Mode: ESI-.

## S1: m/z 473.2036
121.0295   999 (C7H5O2-)
473.2032   772 (C22H33O11- (precursor))
59.0137   40 (C2H3O2-)
105.0558   33
122.0331   26
61.0295   25
269.0657   13
162.8387   12
139.8675   12
235.9026   11
169.2042   11
58.0443   11
167.9795   11
140.8229   11
140.1738   10
Interpretation: Tentative composition C22H33O11-. RT = 8.8 min Collision energy 30.
Possible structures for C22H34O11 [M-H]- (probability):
0.08 O=C(O)c1ccc(C(=O)OCCOCCOCCOCCOCCOCCOCCO)cc1 (in silico)
0.03 O=C(O)c1ccccc1C(=O)OCCOCCOCCOCCOCCOCCOCCO (in silico)
0.03 O=C(O)c1cccc(C(=O)OCCOCCOCCOCCOCCOCCOCCO)c1 (in silico)
0.86 something else

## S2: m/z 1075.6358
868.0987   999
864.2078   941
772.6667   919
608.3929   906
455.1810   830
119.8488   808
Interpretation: No annotation. RT = 8.7 min Collision energy 30.

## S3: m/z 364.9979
285.0410   999 (C15H9O6- loss of SO3)
364.9979   521 (C15H9O9S- (precursor))
286.0442   34
74.0246   24
96.9598   19
79.9571   15
347.7039   12
123.9681   11
108.9666   11
56.0820   10
Interpretation: C15H9O9S-; most likely C15H10O9S as [M-H]-. No structure assigned. RT = 8.7 min Collision energy 30.
Possible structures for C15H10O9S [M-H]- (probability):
0.13 Luteolin 7-sulfate, O=c1cc(-c2ccc(O)c(O)c2)oc2cc(OS(=O)(=O)O)cc(O)c12
0.87 something else

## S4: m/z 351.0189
271.0615   999 (C15H11O5- loss of SO3)
351.0184   366 (C15H11O8S- (precursor))
151.0037   263
130.0874   126
119.0502   114 (C8H7O-)
272.0641   69
269.0459   51 (C15H9O5- loss of H2O3S)
93.0344   36
177.0194   32
107.0136   29
308.1859   18
165.0190   18
128.1083   14
Interpretation: C15H11O8S-; most likely C15H12O8S as [M-H]-. No structure assigned. Class: Flavonoids. RT = 8.8 min Collision energy 30.

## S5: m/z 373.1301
373.1296   999 (C20H21O7- (precursor))
329.1396   583 (C19H21O5- loss of CO2)
299.1294   186 (C18H19O4- loss of C2H2O3)
205.0509   165 (C11H9O4-)
148.0535   155 (C9H8O2-•)
163.0405   149 (C9H7O3-)
311.1284   143 (C19H19O4- loss of CH2O3)
180.0428   125 (C9H8O4-•)
160.0533   124 (C10H8O2-•)
204.0429   102 (C11H8O4-•)
281.0815   89 (C17H13O4- loss of C3H8O3)
296.1064   85 (C18H16O4-•)
162.0322   76 (C9H6O3-•)
224.0327   58
207.0306   56 (C10H7O5-)
219.0664   55 (C12H11O4-)
177.0563   45 (C10H9O3-)
254.0425   36
Interpretation: C20H21O7-; most likely C20H22O7 as [M-H]-. No structure assigned. RT = 8.5 min Collision energy 30.
Possible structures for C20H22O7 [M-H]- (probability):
0.15 Nortrachelogenin, COc1cc(CC2COC(=O)C2(O)Cc2ccc(O)c(OC)c2)ccc1O
0.04 isohydroxymatairesinol, COc1cc(CC2C(=O)OC(c3ccc(O)c(OC)c3)C2CO)ccc1O
0.81 something else

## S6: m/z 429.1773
121.0296   999 (C7H5O2-)
429.1775   706 (C20H29O10- (precursor))
68.9843   30
59.0138   28
122.0325   21
61.0294   19
Interpretation: C20H29O10-; most likely C20H30O10 as [M-H]-. No structure assigned. RT = 8.6 min Collision energy 30.
Possible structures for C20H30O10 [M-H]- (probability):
0.15 O=C(O)c1ccc(C(=O)OCCOCCOCCOCCOCCOCCO)cc1 (in silico)
0.03 O=C(O)c1cccc(C(=O)OCCOCCOCCOCCOCCOCCO)c1 (in silico)
0.82 something else

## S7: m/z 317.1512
317.1516   999 (C17H21N2O4- (precursor))
120.0820   217 (C8H10N-)
148.0768   190 (C9H10NO-)
124.0767   148 (C7H10NO-)
193.0747   122 (C10H11NO3-•)
255.1130   115 (C15H15N2O2- loss of C2H6O2)
164.0722   64 (C9H10NO2-)
125.0247   60 (C6H5O3-)
289.0737   58
160.0647   53 (C9H8N2O-•)
229.1349   48 (C14H17N2O- loss of C3H4O3)
152.0725   35 (C8H10NO2-)
225.0655   32
212.1080   29 (C14H14NO-)
255.0892   23 (C15H13NO3-•)
240.0913   22 (C14H12N2O2-•)
50.9526   19
150.0929   19 (C9H12NO-)
Interpretation: Tentative composition C17H21N2O4-. RT = 8.7 min Collision energy 30.

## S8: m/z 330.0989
330.0985   999 (C17H16NO6- (precursor))
108.0455   507 (C6H6NO-)
152.0354   336 (C7H6NO3-)
286.1086   314 (C16H16NO4- loss of CO2)
177.0557   221 (C10H9O3-)
135.0451   202 (C8H7O2-)
162.0322   83 (C9H6O3-•)
107.0378   80 (C6H5NO-•)
227.0717   43 (C14H11O3-)
121.0294   30 (C7H5O2-)
271.0840   30
150.0554   25 (C8H8NO2-)
120.9959   24
122.0243   21 (C6H4NO2-)
287.1123   20
134.0370   18
94.0292   16
116.8531   10
Interpretation: The ion is C17H16NO6-. RT = 8.5 min Collision energy 30.

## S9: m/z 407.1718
361.1661   999 (C20H25O6- loss of CH2O2)
269.0464   154
165.0560   118 (C9H9O3-)
61.9884   102
349.0044   95
346.1429   87
179.0713   59 (C10H11O3-)
168.9480   51
147.0670   48 (C6H11O4-)
77.0036   48
237.7659   47
Interpretation: The ion is C21H27O8-. Class: Dibenzylbutane lignans. RT = 8.5 min Collision energy 30.

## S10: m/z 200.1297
130.0873   999 (C6H12NO2- loss of C4H6O)
200.1295   503 (C10H18NO3- (precursor))
156.1395   88 (C9H18NO- loss of CO2)
131.0907   34
143.9469   34
50.9692   21
82.9532   21
Interpretation: C10H18NO3-; most likely C10H19NO3 as [M-H]-. No structure assigned. Class: Carboxylic acids and derivatives. RT = 8.7 min Collision energy 30.
Possible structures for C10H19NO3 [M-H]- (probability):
0.19 C4:0 N-Acyl Leucine, CCCC(=O)NC(CC(C)C)C(=O)O
0.03 N-butyryl-isoleucine, CCCC(=O)NC(C(=O)O)C(C)CC
0.78 something else

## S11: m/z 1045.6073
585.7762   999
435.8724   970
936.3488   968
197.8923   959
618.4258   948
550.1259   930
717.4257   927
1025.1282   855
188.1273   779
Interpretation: Unassigned. RT = 8.7 min Collision energy 30.

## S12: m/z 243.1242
243.1239   999 (C12H19O5- (precursor))
183.1027   582 (C10H15O3- loss of C2H4O2)
59.0139   447 (C2H3O2-)
139.1128   363 (C9H15O-)
181.1235   286 (C11H17O2- loss of CH2O3)
225.1134   224 (C12H17O4- loss of H2O)
199.1342   194 (C11H19O3- loss of CO2)
184.1056   21
207.1032   17
225.0925   16
165.0932   15
61.9883   14
57.0346   14
73.0294   13
182.1259   12
163.1131   11
183.0786   11
174.9564   11
Interpretation: The ion is C12H19O5-. RT = 8.4 min Collision energy 30.

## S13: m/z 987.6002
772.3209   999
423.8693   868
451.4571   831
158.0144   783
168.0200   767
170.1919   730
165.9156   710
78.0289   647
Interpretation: Unassigned. RT = 8.5 min Collision energy 30.

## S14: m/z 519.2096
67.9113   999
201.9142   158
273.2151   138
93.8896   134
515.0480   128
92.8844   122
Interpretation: No annotation. RT = 8.9 min Collision energy 30.

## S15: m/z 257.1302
257.1297   999 (C15H17N2O2- (precursor))
124.0768   148 (C7H10NO-)
242.1062   118 (C14H14N2O2-•)
228.0905   91 (C13H12N2O2-•)
134.0609   37 (C8H8NO-)
136.0769   33 (C8H10NO-)
214.1239   30 (C14H16NO- loss of HNCO)
161.0722   29 (C9H9N2O- loss of C6H8O)
97.0170   23 (C4H3NO2-•)
213.0673   23 (C12H9N2O2- loss of C3H8)
95.0503   22 (C6H7O-)
134.0977   20 (C9H12N-)
227.0811   18
210.9509   14
236.2198   14
228.9590   13
178.9175   12
110.0604   12 (C6H8NO-)
Interpretation: Tentative composition C15H17N2O2-. RT = 8.8 min Collision energy 30.

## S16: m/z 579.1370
167.0351   999 (C8H7O4-)
85.0296   486 (C4H5O2-)
195.0664   407 (C10H11O4-)
111.0089   332 (C5H3O3-)
127.0401   327 (C6H7O3-)
129.0194   230 (C5H5O4-)
123.0453   208 (C7H7O2-)
171.0301   149 (C7H7O5-)
99.0452   148 (C5H7O2-)
263.0923   147 (C14H15O5-)
83.0139   100 (C4H3O2-)
235.0609   85 (C12H11O5-)
152.0116   76
383.0632   66 (C16H15O11-)
81.0348   65 (C5H5O-)
215.0210   60
59.0139   41 (C2H3O2-)
136.0536   38
Interpretation: C26H27O15-; most likely C26H28O15 as [M-H]-. No structure assigned. RT = 8.4 min Collision energy 30.

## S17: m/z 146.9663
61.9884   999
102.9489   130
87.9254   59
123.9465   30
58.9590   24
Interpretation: Not annotated. RT = 8.7 min Collision energy 30.

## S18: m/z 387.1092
299.1294   999 (C18H19O4- loss of C2O4)
387.1100   520 (C20H19O8- (precursor))
148.0531   515 (C9H8O2-•)
343.1192   384 (C19H19O6- loss of CO2)
180.0430   318 (C9H8O4-•)
162.0325   315 (C9H6O3-•)
224.0328   219 (C10H8O6-•)
284.1055   158 (C17H16O4-•)
192.0431   145 (C10H8O4-•)
150.0327   91
191.0355   67 (C10H7O4-)
147.0454   55 (C9H7O2-)
300.1323   54
96.9603   49
151.0405   43 (C8H7O3-)
134.0373   42
238.0490   40
325.1085   40
Interpretation: C20H19O8-; most likely C20H20O8 as [M-H]-. No structure assigned. RT = 8.6 min Collision energy 30.

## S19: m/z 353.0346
273.0774   999 (C15H13O5- loss of SO3)
353.0346   537 (C15H13O8S- (precursor))
167.0352   436 (C8H7O4-)
130.0873   59
123.0453   42 (C7H7O2-)
125.0246   40
274.0816   37
119.0506   27
271.0634   18
317.1502   17
218.1055   14
246.1327   13
61.9884   12
Interpretation: C15H13O8S-; most likely C15H14O8S as [M-H]-. No structure assigned. RT = 8.7 min Collision energy 30.
Possible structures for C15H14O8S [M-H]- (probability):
0.12 Dihydronaringenin-O-sulphate, O=C(CCc1ccc(OS(=O)(=O)O)cc1)c1c(O)cc(O)cc1O
0.88 something else

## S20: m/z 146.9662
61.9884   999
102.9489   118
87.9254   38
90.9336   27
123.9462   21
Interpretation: No confident match or formula. RT = 8.5 min Collision energy 30.

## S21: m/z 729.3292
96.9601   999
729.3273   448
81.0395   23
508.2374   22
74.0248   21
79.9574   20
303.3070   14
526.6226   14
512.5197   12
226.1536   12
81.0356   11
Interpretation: No confident match or formula. RT = 8.7 min Collision energy 30.

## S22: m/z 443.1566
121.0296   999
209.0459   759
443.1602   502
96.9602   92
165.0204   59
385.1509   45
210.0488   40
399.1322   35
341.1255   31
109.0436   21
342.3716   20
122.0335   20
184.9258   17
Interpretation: Unassigned. RT = 8.8 min Collision energy 30.

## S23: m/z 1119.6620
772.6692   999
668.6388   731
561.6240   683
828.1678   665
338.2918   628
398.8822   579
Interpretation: No confident match or formula. RT = 8.8 min Collision energy 30.

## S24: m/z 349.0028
269.0457   999 (C15H9O5- loss of SO3)
349.0026   267 (C15H9O8S- (precursor))
270.0490   55
Interpretation: C15H9O8S-; most likely C15H10O8S as [M-H]-. No structure assigned. RT = 8.7 min Collision energy 30.

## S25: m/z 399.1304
121.0296   999 (C7H5O2-)
209.0459   611 (C10H9O5-)
399.1298   477 (C18H23O10- (precursor))
341.1237   45 (C16H21O8- loss of C2H2O2)
355.1046   43 (C16H19O9- loss of C2H4O)
297.0982   39
165.0196   28
122.0330   23
311.1130   19
253.0712   19
344.3201   16
176.0127   16
394.2739   16
166.8406   15
106.9829   13
Interpretation: C18H23O10-; most likely C18H24O10 as [M-H]-. No structure assigned. Class: Benzene and substituted derivatives. RT = 8.6 min Collision energy 30.
Possible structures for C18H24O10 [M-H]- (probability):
0.17 O=C(O)COCCOCCOCCOC(=O)c1ccc(C(=O)OCCO)cc1 (in silico)
0.83 something else

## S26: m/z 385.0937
385.0934   999 (C20H17O8- (precursor))
281.0828   162 (C17H13O4-)
341.1027   146 (C19H17O6- loss of CO2)
267.0669   145 (C16H11O4-)
282.0893   139 (C17H14O4-•)
326.0797   99 (C18H14O6-•)
325.0718   97 (C18H13O6- loss of C2H4O2)
370.0702   63 (C19H14O8-•)
265.0873   53 (C17H13O3-)
253.0878   35 (C16H13O3-)
297.0774   24 (C17H13O5- loss of C3H4O3)
278.9685   22
55.9223   21
119.0757   20
185.1523   20
Interpretation: The ion is C20H17O8-. RT = 8.8 min Collision energy 30.

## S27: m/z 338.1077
160.0439   999 (C6H10NO2S-)
338.1073   572 (C16H20NO5S- (precursor))
234.1141   253 (C13H16NO3-)
100.0405   238 (C4H6NO2-)
98.0611   84 (C5H8NO-)
116.0542   46 (C5H10NS-)
149.0613   42 (C9H9O2-)
73.0119   33
161.0485   32
314.8197   28
57.0845   26
Interpretation: Tentative composition C16H20NO5S-. RT = 8.5 min Collision energy 30.
Possible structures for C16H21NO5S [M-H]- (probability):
0.20 COc1ccc(CC(=O)N2CCSCC2CC(=O)O)cc1OC
0.08 COc1ccc(OC)c(CC(=O)N2CCSCC2CC(=O)O)c1
0.05 COc1cccc(OC)c1CC(=O)N1CCSCC1CC(=O)O
0.67 something else

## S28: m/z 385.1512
121.0296   999 (C7H5O2-)
385.1507   634 (C18H25O9- (precursor))
59.0139   46 (C2H3O2-)
105.0555   24
122.0330   16
317.0317   14
61.0296   12
Interpretation: C18H25O9-; most likely C18H26O9 as [M-H]-. No structure assigned. Class: Benzene and substituted derivatives. RT = 8.3 min Collision energy 30.
Possible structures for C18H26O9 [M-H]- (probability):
0.11 O=C(O)c1ccc(C(=O)OCCOCCOCCOCCOCCO)cc1 (in silico)
0.07 O=C(O)c1ccccc1C(=O)OCCOCCOCCOCCOCCO (in silico)
0.03 O=C(OCCOCCO)c1ccccc1C(=O)OCCOCCOCCO
0.79 something else

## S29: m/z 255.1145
255.1141   999 (C15H15N2O2- (precursor))
240.0905   497 (C14H12N2O2-•)
212.1086   427 (C14H14NO- loss of HNCO)
197.0849   106 (C13H11NO-•)
226.0747   92 (C13H10N2O2-•)
225.0674   78 (C13H9N2O2- loss of C2H6)
227.1192   50 (C14H15N2O- loss of CO)
239.0844   40
146.0614   38 (C9H8NO-)
122.0607   38 (C7H8NO-)
159.0558   34 (C9H7N2O- loss of C6H8O)
241.0946   28
235.2690   27
Interpretation: The ion is C15H15N2O2-. RT = 8.7 min Collision energy 30.

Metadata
MS platform: Thermo Scientific Q Exactive Plus
Accession: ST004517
